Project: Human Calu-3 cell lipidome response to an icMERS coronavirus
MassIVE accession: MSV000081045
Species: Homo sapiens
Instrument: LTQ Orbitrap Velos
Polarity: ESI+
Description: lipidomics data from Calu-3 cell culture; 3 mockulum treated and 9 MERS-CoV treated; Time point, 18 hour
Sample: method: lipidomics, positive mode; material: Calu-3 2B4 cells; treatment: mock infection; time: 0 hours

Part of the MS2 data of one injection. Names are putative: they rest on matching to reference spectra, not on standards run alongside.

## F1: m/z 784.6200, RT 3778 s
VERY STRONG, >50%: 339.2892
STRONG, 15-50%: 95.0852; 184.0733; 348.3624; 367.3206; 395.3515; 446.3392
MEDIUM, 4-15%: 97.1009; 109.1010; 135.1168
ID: Lipid PE O-40:3 (C45H86NO7P, [M+H]+); chains and positions are not fixed.
Peaks:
  95.0852 C7H11+
  97.1009 C7H13+
  109.1010 C8H13+
  135.1168 C10H15+
  184.0733 C5H15NO4P+
  339.2892 C21H39O3+
  348.3624 C24H46N+
  367.3206 C23H43O3+
  395.3515 C25H47O3+
  446.3392 C24H49NO4P+

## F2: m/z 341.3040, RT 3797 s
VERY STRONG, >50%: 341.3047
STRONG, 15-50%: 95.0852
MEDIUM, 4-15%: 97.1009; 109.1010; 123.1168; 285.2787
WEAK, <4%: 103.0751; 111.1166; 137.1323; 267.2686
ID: Composition C21H41O3+; not identified further. Class: Glycerolipids.
Peaks:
  95.0852 C7H11+
  97.1009 C7H13+
  103.0751 C5H11O2+
  109.1010 C8H13+
  111.1166 C8H15+
  123.1168 C9H15+
  137.1323 C10H17+
  267.2686 C18H35O+ (C3H6O2 lost)
  285.2787 C18H37O2+ (C3H4O lost)
  341.3047 C21H41O3+ precursor

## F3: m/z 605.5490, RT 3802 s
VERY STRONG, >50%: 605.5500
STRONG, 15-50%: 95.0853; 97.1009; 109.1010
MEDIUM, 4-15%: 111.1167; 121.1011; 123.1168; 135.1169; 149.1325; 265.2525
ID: C39H73O4+; most likely C39H74O5 as [M+H-H2O]+. No structure assigned. Class: Glycerolipids.
Peaks:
  95.0853 C7H11+
  97.1009 C7H13+
  109.1010 C8H13+
  111.1167 C8H15+
  121.1011 C9H13+
  123.1168 C9H15+
  135.1169 C10H15+
  149.1325 C11H17+
  265.2525 C18H33O+
  605.5500 C39H73O4+ precursor

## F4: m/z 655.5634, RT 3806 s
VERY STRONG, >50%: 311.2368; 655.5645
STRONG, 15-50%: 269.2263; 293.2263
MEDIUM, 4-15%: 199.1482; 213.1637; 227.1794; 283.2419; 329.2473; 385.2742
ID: Composition C43H75O4+; not identified further. Class: Glycerolipids.
Peaks:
  199.1482 C15H19+
  213.1637 C16H21+
  227.1794 C17H23+
  269.2263 C20H29+
  283.2419 C21H31+
  293.2263 C22H29+
  311.2368 C22H31O+
  329.2473 C22H33O2+
  385.2742 C25H37O3+
  655.5645 C43H75O4+ precursor

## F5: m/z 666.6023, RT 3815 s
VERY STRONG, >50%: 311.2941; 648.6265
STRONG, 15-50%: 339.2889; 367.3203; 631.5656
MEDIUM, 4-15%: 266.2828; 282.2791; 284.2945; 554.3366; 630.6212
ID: Level 3: DG 18:1_20:1 | C41H76O5 | [M+NH4]+.
Peaks:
  266.2828 C18H36N+
  282.2791 C18H36NO+
  284.2945 C18H38NO+
  311.2941 C20H39O2+
  339.2889 C21H39O3+
  367.3203 C23H43O3+
  631.5656 C41H75O4+ (H2O + NH3 lost)

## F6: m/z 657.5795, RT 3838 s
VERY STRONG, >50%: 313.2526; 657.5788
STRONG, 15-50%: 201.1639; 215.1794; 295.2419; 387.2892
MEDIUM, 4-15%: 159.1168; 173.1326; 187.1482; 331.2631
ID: Composition C43H77O4+; not identified further. Class: Glycerolipids.
Peaks:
  159.1168 C12H15+
  173.1326 C13H17+
  187.1482 C14H19+
  201.1639 C15H21+
  215.1794 C16H23+
  295.2419 C22H31+
  313.2526 C22H33O+
  331.2631 C22H35O2+
  387.2892 C25H39O3+
  657.5788 C43H77O4+ precursor

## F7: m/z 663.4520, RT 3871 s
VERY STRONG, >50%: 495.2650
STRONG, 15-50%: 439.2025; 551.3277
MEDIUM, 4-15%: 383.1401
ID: Neutral formula C42H63O4P ([M+H]+); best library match Tris(2,4-di-tert-butylphenyl)phosphate, SMILES CC(C)(C)c1ccc(OP(=O)(Oc2ccc(C(C)(C)C)cc2C(C)(C)C)Oc2ccc(C(C)(C)C)cc2C(C)(C)C)c(C(C)(C)C)c1.
Peaks:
  383.1401 C22H24O4P+
  439.2025 C26H32O4P+
  495.2650 C30H40O4P+ (C12H24 lost)
  551.3277 C34H48O4P+ (C8H16 lost)

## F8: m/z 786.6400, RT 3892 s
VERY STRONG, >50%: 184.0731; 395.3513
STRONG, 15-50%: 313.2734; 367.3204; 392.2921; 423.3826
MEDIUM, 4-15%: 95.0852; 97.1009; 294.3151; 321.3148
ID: Composition C45H89NO7P+; not identified further. Class: Glycerophospholipids.
Peaks:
  95.0852 C7H11+
  97.1009 C7H13+
  184.0731 C5H15NO4P+
  294.3151 C20H40N+
  313.2734 C19H37O3+
  321.3148 C22H41O+
  367.3204 C23H43O3+
  392.2921 C20H43NO4P+
  395.3513 C25H47O3+
  423.3826 C27H51O3+

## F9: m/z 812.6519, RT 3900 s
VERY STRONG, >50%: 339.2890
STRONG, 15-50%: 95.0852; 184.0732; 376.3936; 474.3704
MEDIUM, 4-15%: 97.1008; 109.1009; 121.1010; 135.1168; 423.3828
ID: C47H91NO7P+; most likely C47H90NO7P as [M+H]+. No structure assigned. Class: Glycerophospholipids.
Peaks:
  95.0852 C7H11+
  97.1008 C7H13+
  109.1009 C8H13+
  121.1010 C9H13+
  135.1168 C10H15+
  184.0732 C5H15NO4P+
  339.2890 C21H39O3+
  376.3936 C26H50N+
  423.3828 C27H51O3+
  474.3704 C26H53NO4P+

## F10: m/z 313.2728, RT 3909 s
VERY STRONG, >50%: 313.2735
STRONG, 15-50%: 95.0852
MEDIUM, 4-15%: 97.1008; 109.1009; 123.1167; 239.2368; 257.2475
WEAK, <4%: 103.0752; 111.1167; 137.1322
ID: Composition C19H37O3+; not identified further. Class: Glycerolipids.
Peaks:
  95.0852 C7H11+
  97.1008 C7H13+
  103.0752 C5H11O2+
  109.1009 C8H13+
  111.1167 C8H15+
  123.1167 C9H15+ (C10H22O3 lost)
  137.1322 C10H17+ (C9H20O3 lost)
  239.2368 C16H31O+ (C3H6O2 lost)
  257.2475 C16H33O2+ (C3H4O lost)
  313.2735 C19H37O3+ precursor

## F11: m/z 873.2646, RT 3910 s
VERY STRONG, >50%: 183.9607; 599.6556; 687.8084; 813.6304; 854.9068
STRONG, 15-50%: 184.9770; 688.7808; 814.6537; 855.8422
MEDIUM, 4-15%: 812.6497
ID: Unknown.

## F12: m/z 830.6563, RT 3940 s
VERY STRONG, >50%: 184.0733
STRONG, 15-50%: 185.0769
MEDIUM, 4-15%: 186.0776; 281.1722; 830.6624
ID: Lipid PC 39:1 (C47H92NO8P, [M+H]+); chains and positions are not fixed.
Peaks:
  184.0733 C5H15NO4P+
  830.6624 C47H93NO8P+ precursor

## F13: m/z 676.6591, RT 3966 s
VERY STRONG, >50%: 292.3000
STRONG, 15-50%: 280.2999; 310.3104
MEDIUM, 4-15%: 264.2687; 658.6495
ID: C44H86NO3+; most likely C44H85NO3 as [M+H]+. No structure assigned.
Peaks:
  264.2687 C18H34N+
  280.2999 C19H38N+
  292.3000 C20H38N+
  310.3104 C20H40NO+
  658.6495 C44H84NO2+ (H2O lost)

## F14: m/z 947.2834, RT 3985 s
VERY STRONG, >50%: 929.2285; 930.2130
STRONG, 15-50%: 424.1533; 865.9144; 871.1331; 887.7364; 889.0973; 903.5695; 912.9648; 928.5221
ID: Unassigned.

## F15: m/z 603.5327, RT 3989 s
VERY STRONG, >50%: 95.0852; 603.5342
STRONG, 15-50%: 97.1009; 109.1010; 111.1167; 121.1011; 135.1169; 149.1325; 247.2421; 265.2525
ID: C39H71O4+; most likely C39H72O5 as [M+H-H2O]+. No structure assigned. Class: Glycerolipids.
Peaks:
  95.0852 C7H11+
  97.1009 C7H13+
  109.1010 C8H13+
  111.1167 C8H15+
  121.1011 C9H13+
  135.1169 C10H15+
  149.1325 C11H17+
  247.2421 C18H31+
  265.2525 C18H33O+
  603.5342 C39H71O4+ precursor

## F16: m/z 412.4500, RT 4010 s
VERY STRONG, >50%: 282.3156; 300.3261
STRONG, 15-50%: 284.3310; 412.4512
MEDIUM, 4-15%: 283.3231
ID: C27H58NO+; most likely C27H58NO as [M]+. No structure assigned. Class: Organonitrogen compounds.
Peaks:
  282.3156 C19H40N+ (C8H18O lost)
  284.3310 C19H42N+ (C8H16O lost)
  300.3261 C19H42NO+ (C8H16 lost)
  412.4512 C27H58NO+ precursor

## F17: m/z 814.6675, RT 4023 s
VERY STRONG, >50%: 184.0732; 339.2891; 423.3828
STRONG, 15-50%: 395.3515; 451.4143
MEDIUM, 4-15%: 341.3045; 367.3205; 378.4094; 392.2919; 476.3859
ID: Composition C47H93NO7P+; not identified further.
Peaks:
  184.0732 C5H15NO4P+
  339.2891 C21H39O3+
  341.3045 C21H41O3+
  367.3205 C23H43O3+
  378.4094 C26H52N+
  392.2919 C20H43NO4P+
  395.3515 C25H47O3+
  423.3828 C27H51O3+
  451.4143 C29H55O3+
  476.3859 C26H55NO4P+

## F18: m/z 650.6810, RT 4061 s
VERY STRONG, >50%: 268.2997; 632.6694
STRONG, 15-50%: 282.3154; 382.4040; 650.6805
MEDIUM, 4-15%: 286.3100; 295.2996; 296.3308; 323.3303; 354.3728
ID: C43H88NO2+; most likely C43H87NO2 as [M+H]+. No structure assigned.
Candidates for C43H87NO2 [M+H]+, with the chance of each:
  CCCCCCCCCCCCCCCCCCCCCCCCC(=O)NC(C)C(O)CCCCCCCCCCCCCCC (in silico), p=0.11
  CCCCCCCCCCCCCCCCCCCCCCCCC(=O)NCCC(O)CCCCCCCCCCCCCCC (in silico), p=0.03
  other, p=0.86
Peaks:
  268.2997 C18H38N+
  282.3154 C19H40N+
  286.3100 C18H40NO+
  295.2996 C20H39O+
  296.3308 C20H42N+
  323.3303 C22H43O+
  354.3728 C23H48NO+
  382.4040 C25H52NO+
  632.6694 C43H86NO+ (H2O lost)
  650.6805 C43H88NO2+ precursor

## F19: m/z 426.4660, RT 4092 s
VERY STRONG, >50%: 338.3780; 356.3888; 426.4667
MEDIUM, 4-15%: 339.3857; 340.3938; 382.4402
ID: Composition C28H60NO+; not identified further.
Peaks:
  338.3780 C23H48N+ (C5H12O lost)
  340.3938 C23H50N+ (C5H10O lost)
  356.3888 C23H50NO+ (C5H10 lost)
  382.4402 C26H56N+ (C2H4O lost)
  426.4667 C28H60NO+ precursor

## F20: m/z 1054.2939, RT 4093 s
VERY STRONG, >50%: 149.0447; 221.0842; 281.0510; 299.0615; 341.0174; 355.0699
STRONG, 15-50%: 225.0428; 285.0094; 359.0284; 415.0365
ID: No annotation.

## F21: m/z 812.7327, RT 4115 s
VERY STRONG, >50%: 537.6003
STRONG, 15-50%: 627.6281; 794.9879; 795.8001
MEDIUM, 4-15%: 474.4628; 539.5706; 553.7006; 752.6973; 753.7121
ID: No confident match or formula.

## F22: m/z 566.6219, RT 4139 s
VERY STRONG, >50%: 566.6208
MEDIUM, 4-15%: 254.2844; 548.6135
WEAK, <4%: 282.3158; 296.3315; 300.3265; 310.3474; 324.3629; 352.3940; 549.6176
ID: C38H80NO+; most likely C38H79NO as [M+H]+. No structure assigned.
Peaks:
  254.2844 C17H36N+
  282.3158 C19H40N+
  296.3315 C20H42N+
  300.3265 C19H42NO+
  310.3474 C21H44N+
  324.3629 C22H46N+
  352.3940 C24H50N+
  548.6135 C38H78N+ (H2O lost)
  566.6208 C38H80NO+ precursor

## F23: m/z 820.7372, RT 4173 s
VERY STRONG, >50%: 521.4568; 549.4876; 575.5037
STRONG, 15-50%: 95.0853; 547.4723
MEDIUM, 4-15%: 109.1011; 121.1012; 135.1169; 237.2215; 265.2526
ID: triacylglycerol; TG 48:2; C51H94O6; [M+NH4]+.
Peaks:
  95.0853 C7H11+
  109.1011 C8H13+
  121.1012 C9H13+
  135.1169 C10H15+
  237.2215 C16H29O+
  265.2526 C18H33O+
  521.4568 C33H61O4+
  547.4723 C35H63O4+
  549.4876 C35H65O4+
  575.5037 C37H67O4+

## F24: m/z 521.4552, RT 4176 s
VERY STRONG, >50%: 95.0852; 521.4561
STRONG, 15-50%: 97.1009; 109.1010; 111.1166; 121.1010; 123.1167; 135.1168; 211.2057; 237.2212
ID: Composition C33H61O4+; not identified further. Class: Glycerolipids.
Peaks:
  95.0852 C7H11+
  97.1009 C7H13+
  109.1010 C8H13+
  111.1166 C8H15+
  121.1010 C9H13+
  123.1167 C9H15+
  135.1168 C10H15+
  211.2057 C14H27O+
  237.2212 C16H29O+
  521.4561 C33H61O4+ precursor

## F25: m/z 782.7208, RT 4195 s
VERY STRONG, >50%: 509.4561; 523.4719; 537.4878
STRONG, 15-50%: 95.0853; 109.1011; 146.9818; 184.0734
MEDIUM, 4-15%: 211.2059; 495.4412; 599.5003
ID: Level 3: TG 45:0 | C48H92O6 | [M+NH4]+. Only the total of carbons and double bonds is known.
Peaks:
  95.0853 C7H11+
  109.1011 C8H13+
  211.2059 C14H27O+
  495.4412 C31H59O4+
  509.4561 C32H61O4+
  523.4719 C33H63O4+
  537.4878 C34H65O4+

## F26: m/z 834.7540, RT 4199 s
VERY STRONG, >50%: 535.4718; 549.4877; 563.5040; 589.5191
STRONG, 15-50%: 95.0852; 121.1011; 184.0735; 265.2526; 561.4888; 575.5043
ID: triacylglycerol; TG 49:2; C52H96O6; [M+NH4]+. Sum composition; the individual chains are not resolved.
Peaks:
  95.0852 C7H11+
  121.1011 C9H13+
  265.2526 C18H33O+
  535.4718 C34H63O4+
  549.4877 C35H65O4+
  561.4888 C36H65O4+
  563.5040 C36H67O4+
  575.5043 C37H67O4+
  589.5191 C38H69O4+

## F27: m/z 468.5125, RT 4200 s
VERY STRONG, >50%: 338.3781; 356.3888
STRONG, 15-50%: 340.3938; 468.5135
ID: C31H66NO+; most likely C31H66NO as [M]+. No structure assigned.
Peaks:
  338.3781 C23H48N+ (C8H18O lost)
  340.3938 C23H50N+ (C8H16O lost)
  356.3888 C23H50NO+ (C8H16 lost)
  468.5135 C31H66NO+ precursor

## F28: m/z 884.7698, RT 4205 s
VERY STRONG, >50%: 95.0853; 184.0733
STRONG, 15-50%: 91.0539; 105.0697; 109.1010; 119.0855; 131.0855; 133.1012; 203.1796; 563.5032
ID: Lipid TG 53:5 (C56H98O6, [M+NH4]+), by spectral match.
Peaks:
  91.0539 C7H7+
  95.0853 C7H11+
  105.0697 C8H9+
  109.1010 C8H13+
  119.0855 C9H11+
  131.0855 C10H11+
  133.1012 C10H13+
  184.0733 C9H12O4+•
  203.1796 C15H23+
  563.5032 C36H67O4+

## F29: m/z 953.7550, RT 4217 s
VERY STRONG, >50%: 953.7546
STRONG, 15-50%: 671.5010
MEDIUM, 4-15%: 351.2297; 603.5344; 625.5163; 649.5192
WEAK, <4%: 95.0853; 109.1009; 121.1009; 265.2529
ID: Best ion formula, uncertain: C61H102NaO6+.
Peaks:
  95.0853 C7H11+
  109.1009 C8H13+
  121.1009 C9H13+
  265.2529 C18H33O+
  351.2297 C22H32NaO2+
  649.5192 C43H69O4+
  953.7546 C61H102NaO6+ precursor

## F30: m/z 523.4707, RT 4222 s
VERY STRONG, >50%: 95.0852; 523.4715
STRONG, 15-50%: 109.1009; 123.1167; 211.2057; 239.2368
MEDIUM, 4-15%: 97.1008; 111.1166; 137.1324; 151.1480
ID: Composition C33H63O4+; not identified further. Class: Glycerolipids.
Peaks:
  95.0852 C7H11+
  97.1008 C7H13+
  109.1009 C8H13+
  111.1166 C8H15+
  123.1167 C9H15+
  137.1324 C10H17+
  151.1480 C11H19+
  211.2057 C14H27O+
  239.2368 C16H31O+
  523.4715 C33H63O4+ precursor
